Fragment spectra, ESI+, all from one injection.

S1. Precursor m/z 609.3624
[67.0547,9] (C5H7+)
[69.0704,7] (C5H9+)
[81.0701,38] (C6H9+)
[95.0856,10] (C7H11+)
[97.0650,10] (C6H9O+)
[99.0807,9] (C6H11O+)
[109.1013,100] (C8H13+)
[121.1014,6] (C9H13+)
[127.1119,22] (C8H15O+)
[133.1012,7] (C10H13+)
[145.1225,15] (C8H17O2+)
[147.1172,7] (C11H15+)
[159.1172,6] (C12H15+)
[253.1951,10] (C19H25+)
[269.1893,24] (C19H25O+)
[271.2054,33] (C19H27O+)
[281.2269,6] (C21H29+)
[299.2352,12]
[397.3112,13] (C27H41O2+)
[415.3210,29] (C27H43O3+)
[433.3314,52] (C27H45O4+)
[434.3358,7]
Assignment: Composition C33H53O10+; not identified further. Likely class: Steroids and steroid derivatives. Confidence 0.95. Retention time: 5.0 min.

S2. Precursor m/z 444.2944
[59.0734,15]
[60.0813,24] (C3H10N+)
[69.0704,5] (C5H9+)
[81.0701,7] (C6H9+)
[85.0285,39] (C4H5O2+)
[93.0701,9] (C7H9+)
[95.0854,16] (C7H11+)
[103.0385,5] (C4H7O3+)
[107.0857,6] (C8H11+)
[109.1014,9] (C8H13+)
[121.1014,8] (C9H13+)
[126.0224,7]
[135.0806,7] (C9H11O+)
[135.1169,6] (C10H15+)
[144.1020,9] (C7H14NO2+)
[149.0965,21] (C10H13O+)
[159.1175,5] (C12H15+)
[162.1126,63] (C7H16NO3+)
[308.2581,39] (C19H34NO2+)
[383.3280,18]
[426.2858,18] (C23H40NO6+ (H2O lost))
[444.2953,100] (C23H42NO7+ (precursor))
Assignment: Likely formula C23H41NO7 ([M+H]+, ion C23H42NO7+). Likely class: Fatty Acyls. Confidence 0.94. Retention time: 5.4 min.

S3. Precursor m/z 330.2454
[55.0548,18] (C4H7+)
[57.0705,14] (C4H9+)
[61.0111,24] (C2H5S+)
[67.0546,24] (C5H7+)
[69.0702,43] (C5H9+)
[71.0858,16] (C5H11+)
[81.0701,42] (C6H9+)
[83.0857,38] (C6H11+)
[93.0699,29] (C7H9+)
[95.0856,44] (C7H11+)
[97.1013,29] (C7H13+)
[107.0855,29] (C8H11+)
[109.1013,39] (C8H13+)
[119.0856,14] (C9H11+)
[121.1013,21] (C9H13+)
[123.1168,15] (C9H15+)
[133.1013,20] (C10H13+)
[135.1169,20] (C10H15+)
[139.1121,14] (C9H15O+)
[217.1954,15] (C16H25+)
[277.2165,19]
[313.2192,100] (C18H33O2S+ (NH3 lost))
Assignment: Formula only (level 4): ion C18H36NO2S+; adduct uncertain. Retention time: 5.6 min.

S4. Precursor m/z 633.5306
[57.0705,15] (C4H9+)
[69.0703,44] (C5H9+)
[81.0702,50] (C6H9+)
[83.0857,69] (C6H11+)
[95.0857,34] (C7H11+)
[97.1012,68] (C7H13+)
[109.1013,37] (C8H13+)
[111.1170,35] (C8H15+)
[119.0858,16] (C9H11+)
[135.1165,13] (C10H15+)
[147.1169,18] (C11H15+)
[161.1326,13] (C12H17+)
[163.1483,13] (C12H19+)
[165.1271,29] (C11H17O+)
[175.1489,13] (C13H19+)
[179.1428,14] (C12H19O+)
[193.1584,12] (C13H21O+)
[245.2259,74] (C18H29+)
[263.2365,98] (C18H31O+)
[281.2479,30] (C18H33O2+)
[299.2573,100] (C18H35O3+)
[536.2307,14]
Assignment: Composition C36H73O8+; not identified further. Confidence 0.99. Retention time: 5.4 min.

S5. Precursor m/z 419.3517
[69.0704,9] (C5H9+)
[81.0700,42] (C6H9+)
[93.0700,8] (C7H9+)
[95.0854,13] (C7H11+)
[99.0805,41] (C6H11O+)
[105.0698,16] (C8H9+)
[107.0856,10] (C8H11+)
[109.1013,18] (C8H13+)
[119.0858,8] (C9H11+)
[121.1012,14] (C9H13+)
[127.1117,28] (C8H15O+)
[135.1171,11] (C10H15+)
[147.1169,14] (C11H15+)
[149.1326,12] (C11H17+)
[159.1171,8] (C12H15+)
[161.1326,13] (C12H17+)
[175.1484,9] (C13H19+)
[255.2109,18]
[257.2269,20]
[273.2211,26]
[401.3419,100] (C27H45O2+ (H2O lost))
[402.3451,11]
Assignment: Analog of Panaxadiol (CC1(C)CCCC(C)(C2CCC3(C)C2C(O)CC2C4(C)CCC(O)C(C)(C)C4CCC23C)O1); mass difference -42.0470, -C3H6. Formula C27H46O3, [M+H]+. The link is tentative. Retention time: 5.5 min.

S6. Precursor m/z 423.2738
[81.0700,12] (C6H9+)
[93.0699,21] (C7H9+)
[95.0855,24] (C7H11+)
[105.0699,11] (C8H9+)
[107.0855,12] (C8H11+)
[109.1012,8] (C8H13+)
[121.1012,10] (C9H13+)
[131.0855,8] (C10H11+)
[133.1011,9] (C10H13+)
[135.1168,12] (C10H15+)
[145.1012,16] (C11H13+)
[147.1168,12] (C11H15+)
[159.1169,11] (C12H15+)
[199.1481,9] (C15H19+)
[305.2258,8]
[323.2367,14] (C23H31O+)
[341.2478,27] (C23H33O2+ (CH6O4 lost))
[351.2319,17] (C24H31O2+ (H8O4 lost))
[369.2429,10] (C24H33O3+ (3 H2O lost))
[405.2638,100] (C24H37O5+ (H2O lost))
[406.2672,14]
[423.2748,8] (C24H39O6+ (precursor))
Assignment: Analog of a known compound (CC(CCC(=O)O)C1CCC2C3C(=O)C(O)C4CC(O)CCC4(C)C3CCC12C); mass difference +15.9949, +O. So [M+H]+ of C24H38O6. The formula is firmer than the structure. Retention time: 4.8 min.

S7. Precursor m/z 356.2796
[79.0544,4]
[81.0701,5] (C6H9+)
[90.9767,4]
[93.0698,7] (C7H9+)
[95.0855,8] (C7H11+)
[99.0441,100] (C5H7O2+)
[105.0700,6] (C8H9+)
[107.0858,7] (C8H11+)
[109.1013,4] (C8H13+)
[119.0859,4] (C9H11+)
[121.1014,9] (C9H13+)
[133.1010,7] (C10H13+)
[135.1170,7] (C10H15+)
[145.1013,6] (C11H13+)
[147.1165,7] (C11H15+)
[149.1332,4]
[159.1174,5] (C12H15+)
[161.1328,5] (C12H17+)
[220.9345,4]
[297.2052,4]
[325.2157,4]
[356.2798,25] (C20H38NO4+ (precursor))
Assignment: Composition C20H38NO4+; not identified further. Confidence 0.98. Retention time: 5.4 min.

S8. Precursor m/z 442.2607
[69.0702,17] (C5H9+)
[81.0701,22] (C6H9+)
[86.0058,11] (C3H4NS+)
[95.0856,91] (C7H11+)
[107.0860,7] (C8H11+)
[109.1012,28] (C8H13+)
[121.1016,14] (C9H13+)
[122.0271,37] (C3H8NO2S+)
[123.1168,16] (C9H15+)
[132.0114,50] (C4H6NO2S+)
[133.1012,8] (C10H13+)
[135.1169,7] (C10H15+)
[145.1013,19] (C11H13+)
[147.1167,13] (C11H15+)
[149.0963,57] (C10H13O+)
[150.0997,14]
[151.0757,13] (C9H11O2+)
[162.1125,24] (C7H16NO3+)
[191.1067,20] (C12H15O2+)
[207.2113,16] (C15H27+)
[303.2312,100] (C20H31O2+)
[424.2520,49] (C23H38NO4S+ (H2O lost))
Assignment: Likely formula C23H39NO5S ([M+H]+, ion C23H40NO5S+). Confidence 0.93. Retention time: 5.5 min.

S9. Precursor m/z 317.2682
[55.0547,29] (C4H7+)
[57.0704,27] (C4H9+)
[67.0546,19] (C5H7+)
[69.0702,91] (C5H9+)
[81.0700,48] (C6H9+)
[83.0857,94] (C6H11+)
[95.0855,48] (C7H11+)
[97.1012,100] (C7H13+)
[107.0855,21] (C8H11+)
[109.1012,38] (C8H13+)
[111.1169,50] (C8H15+)
[119.0856,22] (C9H11+)
[121.1012,26] (C9H13+)
[123.1168,20] (C9H15+)
[133.1012,33] (C10H13+)
[135.1168,19] (C10H15+)
[147.1169,27] (C11H15+)
[149.1326,20] (C11H17+)
[161.1326,27] (C12H17+)
[175.1482,21]
[245.2263,51]
[263.2368,42] (C18H31O+ (3 H2O lost))
Assignment: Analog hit: FA 18:1;O2 | [M+H]+ | delta +2.0157 | +H2. Formula C18H36O4, [M+H]+. Treat the relationship as a lead only. Retention time: 5.3 min.

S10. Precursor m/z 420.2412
[67.0546,12] (C5H7+)
[69.0703,7] (C5H9+)
[79.0545,6] (C6H7+)
[81.0702,16] (C6H9+)
[83.0857,7] (C6H11+)
[93.0700,16] (C7H9+)
[95.0856,19] (C7H11+)
[107.0858,9] (C8H11+)
[109.1012,7] (C8H13+)
[121.1013,30] (C9H13+)
[126.0221,100] (C2H8NO3S+)
[131.0858,7] (C10H11+)
[133.1012,9] (C10H13+)
[135.1168,23] (C10H15+)
[147.1171,9] (C11H15+)
[149.1323,10] (C11H17+)
[259.2053,11] (C18H27O+)
[276.2318,6] (C18H30NO+)
[277.2159,33] (C18H29O2+)
[339.2314,10]
[384.2209,33] (C20H34NO4S+ (2 H2O lost))
[402.2307,27] (C20H36NO5S+ (H2O lost))
Assignment: Likely formula C20H37NO6S ([M+H]+, ion C20H38NO6S+). Confidence 0.84. Retention time: 5.0 min.

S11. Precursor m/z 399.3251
[81.0701,26] (C6H9+)
[93.0700,15] (C7H9+)
[95.0855,26] (C7H11+)
[105.0701,13] (C8H9+)
[107.0857,19] (C8H11+)
[109.1012,37] (C8H13+)
[119.0857,14] (C9H11+)
[121.1013,16] (C9H13+)
[131.0854,11] (C10H11+)
[133.1014,14] (C10H13+)
[145.1014,25] (C11H13+)
[147.1169,16] (C11H15+)
[159.1169,28] (C12H15+)
[173.1328,14] (C13H17+)
[213.1644,15] (C16H21+)
[227.1792,14] (C17H23+)
[253.1952,11]
[255.2108,14] (C19H27+)
[363.3057,13] (C27H39+ (2 H2O lost))
[381.3155,100] (C27H41O+ (H2O lost))
[382.3201,16]
[399.3272,27] (C27H43O2+ (precursor))
Assignment: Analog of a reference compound (CC(C)CCCC(C)C1CCC2C3CC4OC45CC(O)CCC5(C)C3CCC12C); mass difference -4.0313, -H4. That gives C27H42O2 ([M+H]+). Likely change: four fewer hydrogens (two more double bonds or rings). The scaffold is a hypothesis. Retention time: 4.7 min.

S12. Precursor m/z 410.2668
[57.0339,3] (C3H5O+)
[67.0548,3] (C5H7+)
[69.0702,3] (C5H9+)
[72.0813,2] (C4H10N+)
[76.0163,2] (C3H3NNa+)
[79.0545,3] (C6H7+)
[81.0699,5] (C6H9+)
[83.0855,3] (C6H11+)
[91.0541,4] (C7H7+)
[93.0697,4] (C7H9+)
[95.0855,4] (C7H11+)
[99.0804,11] (C6H11O+)
[107.0852,4] (C8H11+)
[109.1011,3] (C8H13+)
[117.0701,3] (C9H9+)
[121.1011,2] (C9H13+)
[126.0220,3]
[141.0701,2] (C11H9+)
[159.1161,3] (C12H15+)
[322.3109,4]
[393.3825,4]
[410.2663,100] (C24H37NNaO3+ (precursor))
Assignment: Composition C24H37NNaO3+; not identified further. Another ion of the same compound would help confirm this. Confidence 0.96. Retention time: 5.6 min.

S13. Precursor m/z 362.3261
[57.0704,24] (C4H9+)
[69.0703,51] (C5H9+)
[81.0700,33] (C6H9+)
[83.0857,79] (C6H11+)
[93.0702,19] (C7H9+)
[95.0855,40] (C7H11+)
[97.1013,100] (C7H13+)
[99.0806,29] (C6H11O+)
[109.1015,29] (C8H13+)
[111.1170,56] (C8H15+)
[118.0322,21]
[123.1171,22] (C9H15+)
[125.1327,26] (C9H17+)
[133.1012,21] (C10H13+)
[146.0273,30]
[147.1172,27] (C11H15+)
[161.1327,19] (C12H17+)
[175.1485,21] (C13H19+)
[179.1430,19] (C12H19O+)
[245.2265,63] (C18H29+)
[263.2370,87] (C18H31O+ (C2H13NO3 lost))
[299.2576,60] (C18H35O3+ (C2H9NO lost))
Assignment: Likely formula C20H40O4 ([M+NH4]+, ion C20H44NO4+). Likely class: Fatty Acyls. Confidence 0.93. Retention time: 5.4 min.

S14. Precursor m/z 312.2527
[60.0448,28] (C2H6NO+)
[62.0605,12] (C2H8NO+)
[67.0546,12] (C5H7+)
[69.0702,4] (C5H9+)
[79.0543,4] (C6H7+)
[81.0700,18] (C6H9+)
[93.0699,5] (C7H9+)
[95.0855,15] (C7H11+)
[100.0758,9] (C5H10NO+)
[107.0854,4] (C8H11+)
[109.1011,5] (C8H13+)
[121.1011,18] (C9H13+)
[128.1077,3]
[135.1170,10] (C10H15+)
[137.1330,3]
[140.1069,4] (C8H14NO+)
[222.1071,4]
[248.9015,10]
[252.2323,100] (C16H30NO+ (C2H4O2 lost))
[253.2366,10]
[266.9119,3]
[312.2529,83] (C18H34NO3+ (precursor))
Assignment: Composition C18H34NO3+; not identified further. Confidence 0.98. Retention time: 4.9 min.

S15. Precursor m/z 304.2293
[57.0703,7] (C4H9+)
[61.0111,12] (C2H5S+)
[69.0339,5] (C4H5O+)
[69.0703,9] (C5H9+)
[71.0859,6] (C5H11+)
[81.0701,5] (C6H9+)
[83.0856,8] (C6H11+)
[93.0700,5] (C7H9+)
[95.0855,12] (C7H11+)
[97.0648,5] (C6H9O+)
[97.1011,8] (C7H13+)
[107.0856,6] (C8H11+)
[109.1012,6] (C8H13+)
[113.0598,100] (C6H9O2+)
[121.1012,10] (C9H13+)
[135.1169,13] (C10H15+)
[149.1329,5] (C11H17+)
[180.1022,9]
[191.1794,22] (C14H23+)
[209.1902,16] (C14H25O+ (C2H9NOS lost))
[227.2010,6] (C14H27O2+ (C2H7NS lost))
[287.2037,45] (C16H31O2S+ (NH3 lost))
Assignment: Composition C16H34NO2S+; not identified further. Confidence 0.92. Retention time: 5.4 min.

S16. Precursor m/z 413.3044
[81.0701,100] (C6H9+)
[85.0287,48]
[95.0856,82] (C7H11+)
[105.0699,51] (C8H9+)
[107.0857,59] (C8H11+)
[109.1014,40] (C8H13+)
[119.0858,60] (C9H11+)
[121.1011,49] (C9H13+)
[133.1013,51] (C10H13+)
[145.1012,70] (C11H13+)
[147.1169,64] (C11H15+)
[157.1015,42] (C12H13+)
[159.1175,83] (C12H15+)
[161.1326,37] (C12H17+)
[162.1126,64]
[199.1481,42] (C15H19+)
[213.1642,47] (C16H21+)
[253.1954,68]
[271.2050,38] (C19H27O+)
[341.2481,46]
[361.2378,38]
[395.2940,90] (C27H39O2+ (H2O lost))
Assignment: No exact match. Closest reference: 9-acetyl-17-hydroxy-10,14-dimethyl-20-oxahexacyclo[11.9.0.0<2,10>.0<4,9>.0<14, 19>.0<19,21>]docosane, CC(=O)C12CCCCC1CC1C3CC4OC45CC(O)CCC5(C)C3CCC12C ([M+H-H2O]+ 369.2788), shifted by +44.0262 (+C2H4O). Ion formula C27H41O3+. The scaffold is a hypothesis. Retention time: 4.6 min.

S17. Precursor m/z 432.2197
[69.0338,7] (C4H5O+)
[79.0545,7] (C6H7+)
[81.0701,8] (C6H9+)
[91.0543,9] (C7H7+)
[93.0702,9] (C7H9+)
[95.0855,9] (C7H11+)
[105.0700,100] (C8H9+)
[117.0700,10] (C9H9+)
[119.0855,9] (C9H11+)
[121.0648,27] (C8H9O+)
[126.0222,10] (C2H8NO3S+)
[131.0858,10] (C10H11+)
[133.1014,8] (C10H13+)
[143.0854,7] (C11H11+)
[145.1013,8] (C11H13+)
[155.0854,7] (C12H11+)
[157.1012,7] (C12H13+)
[159.1167,12] (C12H15+)
[171.1165,8] (C13H15+)
[183.1168,7] (C14H15+)
[199.1488,12] (C15H19+)
[279.2090,7]
Assignment: Best ion formula, uncertain: C24H34NO4S+. Confidence 0.69. Retention time: 5.1 min.

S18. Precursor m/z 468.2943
[58.0656,11] (C3H8N+)
[59.0735,19]
[60.0813,36] (C3H10N+)
[67.0545,4] (C5H7+)
[81.0700,11] (C6H9+)
[85.0285,35] (C4H5O2+)
[93.0698,4] (C7H9+)
[95.0856,8] (C7H11+)
[102.0912,3] (C5H12NO+)
[103.0389,11] (C4H7O3+)
[105.0699,4] (C8H9+)
[107.0853,6] (C8H11+)
[109.1009,6] (C8H13+)
[121.1011,3] (C9H13+)
[126.0223,6]
[131.0855,6] (C10H11+)
[135.1162,3] (C10H15+)
[137.0596,15] (C8H9O2+)
[144.1019,11] (C7H14NO2+)
[162.1127,73] (C7H16NO3+)
[450.2863,14] (C25H40NO6+ (H2O lost))
[468.2958,100] (C25H42NO7+ (precursor))
Assignment: Best ion formula, uncertain: C25H42NO7+. Confidence 0.87. Retention time: 5.4 min.

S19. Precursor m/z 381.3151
[55.0548,11] (C4H7+)
[67.0545,8] (C5H7+)
[69.0704,9] (C5H9+)
[81.0701,31] (C6H9+)
[83.0859,19] (C6H11+)
[95.0856,24] (C7H11+)
[105.0702,18] (C8H9+)
[107.0856,22] (C8H11+)
[109.1012,29] (C8H13+)
[119.0857,10] (C9H11+)
[121.1010,10] (C9H13+)
[126.0217,18]
[126.0915,20]
[145.1015,26] (C11H13+)
[159.1170,30] (C12H15+)
[161.1329,10] (C12H17+)
[162.1129,27]
[173.1327,8] (C13H17+)
[213.1641,9] (C16H21+)
[215.1792,8] (C16H23+)
[363.3045,19] (C27H39+ (H2O lost))
[381.3142,100] (C27H41O+ (precursor))
Assignment: Composition C27H41O+; not identified further. Likely class: Steroids and steroid derivatives. Confidence 1.00. Retention time: 4.7 min.

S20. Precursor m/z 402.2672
[67.0546,39] (C5H7+)
[81.0701,100] (C6H9+)
[93.0699,27] (C7H9+)
[95.0856,74] (C7H11+)
[107.0855,32] (C8H11+)
[109.1012,45] (C8H13+)
[119.0854,34] (C9H11+)
[121.1012,46] (C9H13+)
[126.0219,39]
[131.0857,32] (C10H11+)
[133.1014,41] (C10H13+)
[135.1169,49] (C10H15+)
[145.1008,33] (C11H13+)
[147.1166,39] (C11H15+)
[159.1174,29] (C12H15+)
[173.1323,25] (C13H17+)
[255.2109,25] (C19H27+)
[275.2001,87] (C18H27O2+)
[277.2161,41] (C18H29O2+)
[307.1723,40] (C18H27O2S+ (C3H13NO2 lost))
[357.2110,31] (C19H33O4S+ (C2H7N lost))
[385.2397,56] (C21H37O4S+ (NH3 lost))
Assignment: Best ion formula, uncertain: C21H40NO4S+. Confidence 0.69. Retention time: 5.3 min.

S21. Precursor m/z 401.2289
[67.0546,2] (C5H7+)
[69.0702,3] (C5H9+)
[81.0700,8] (C6H9+)
[95.0855,10] (C7H11+)
[105.0700,3] (C8H9+)
[107.0854,3] (C8H11+)
[109.1012,9] (C8H13+)
[119.0858,2] (C9H11+)
[121.1009,2] (C9H13+)
[123.1170,3] (C9H15+)
[126.0225,2]
[133.1013,2] (C10H13+)
[135.1169,3] (C10H15+)
[145.1017,2] (C11H13+)
[159.1171,3] (C12H15+)
[162.1134,2]
[256.2144,2]
[267.9557,2]
[382.3190,9]
[383.2199,22] (C22H32NaO4+ (H2O lost))
[383.3254,2]
[401.2302,100] (C22H34NaO5+ (precursor))
Assignment: Likely formula C22H34O5 ([M+Na]+, ion C22H34NaO5+). Confidence 0.94. Retention time: 4.9 min.

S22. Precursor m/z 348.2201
[57.0704,29] (C4H9+)
[69.0703,64] (C5H9+)
[71.0858,19] (C5H11+)
[81.0702,28] (C6H9+)
[83.0858,46] (C6H11+)
[93.0699,19] (C7H9+)
[95.0856,34] (C7H11+)
[97.0650,21] (C6H9O+)
[97.1012,39] (C7H13+)
[107.0856,23] (C8H11+)
[109.1014,40] (C8H13+)
[111.0806,18] (C7H11O+)
[113.0598,100] (C6H9O2+)
[121.1013,43] (C9H13+)
[125.0961,19] (C8H13O+)
[135.1169,53] (C10H15+)
[149.1326,20] (C11H17+)
[191.1795,95] (C14H23+)
[199.1515,35] (C12H23S+)
[209.1903,92] (C14H25O+)
[227.2006,29] (C14H27O2+)
[331.1936,51] (C17H31O4S+ (NH3 lost))
Assignment: Best ion formula, uncertain: C17H34NO4S+. Confidence 0.51. Retention time: 5.2 min.

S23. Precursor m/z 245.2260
[57.0704,8] (C4H9+)
[67.0546,8] (C5H7+)
[79.0545,7] (C6H7+)
[81.0701,18] (C6H9+)
[91.0544,14] (C7H7+)
[93.0701,14] (C7H9+)
[95.0856,19] (C7H11+)
[105.0697,13] (C8H9+)
[107.0854,16] (C8H11+)
[109.1011,13] (C8H13+)
[119.0857,23] (C9H11+)
[121.1012,19] (C9H13+)
[123.1169,7] (C9H15+)
[133.1013,29] (C10H13+)
[135.1172,14] (C10H15+)
[147.1168,27] (C11H15+ (C7H14 lost))
[149.1326,16] (C11H17+ (C7H12 lost))
[161.1327,29] (C12H17+ (C6H12 lost))
[163.1483,17] (C12H19+ (C6H10 lost))
[175.1480,20] (C13H19+ (C5H10 lost))
[189.1638,14] (C14H21+ (C4H8 lost))
[245.2264,100] (C18H29+ (precursor))
Assignment: Composition C18H29+; not identified further. Confidence 1.00. Retention time: 5.4 min.

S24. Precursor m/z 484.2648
[57.0705,9] (C4H9+)
[60.0449,8] (C2H6NO+)
[69.0704,7] (C5H9+)
[71.0860,5] (C5H11+)
[81.0701,11] (C6H9+)
[83.0858,7] (C6H11+)
[85.0285,7] (C4H5O2+)
[88.0394,53] (C3H6NO2+)
[95.0857,14] (C7H11+)
[98.9843,8] (H4O4P+)
[106.0500,24] (C3H8NO3+)
[109.1013,6] (C8H13+)
[155.0106,26] (C3H8O5P+)
[162.1128,56] (C7H16NO3+)
[163.1159,6]
[173.0212,5] (C3H10O6P+)
[299.2578,100] (C18H35O3+)
[300.2615,11]
[312.2520,9] (C18H34NO3+)
[379.2261,10] (C18H36O6P+)
[437.2635,26]
[438.2683,17]
Assignment: [M+H]+ of LPS 15:0, C21H42NO9P. Confidence 0.91. Retention time: 5.7 min.

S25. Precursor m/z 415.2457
[69.0703,4] (C5H9+)
[81.0701,15] (C6H9+)
[83.0856,4] (C6H11+)
[95.0855,13] (C7H11+)
[107.0857,5] (C8H11+)
[109.1013,10] (C8H13+)
[119.0856,10] (C9H11+)
[123.0799,5] (C8H11O+)
[133.1012,4] (C10H13+)
[135.1168,5] (C10H15+)
[145.1013,5] (C11H13+)
[147.1172,9] (C11H15+)
[149.1329,5] (C11H17+)
[159.1175,9] (C12H15+)
[213.1644,4] (C16H21+)
[365.2094,19]
[379.3012,5]
[383.2198,92] (C22H32NaO4+ (CH4O lost))
[384.2233,14]
[397.2349,15] (C23H34NaO4+ (H2O lost))
[397.3087,34]
[415.2444,100] (C23H36NaO5+ (precursor))
Assignment: Likely formula C23H36O5 ([M+Na]+, ion C23H36NaO5+). Confidence 0.93. Retention time: 5.4 min.
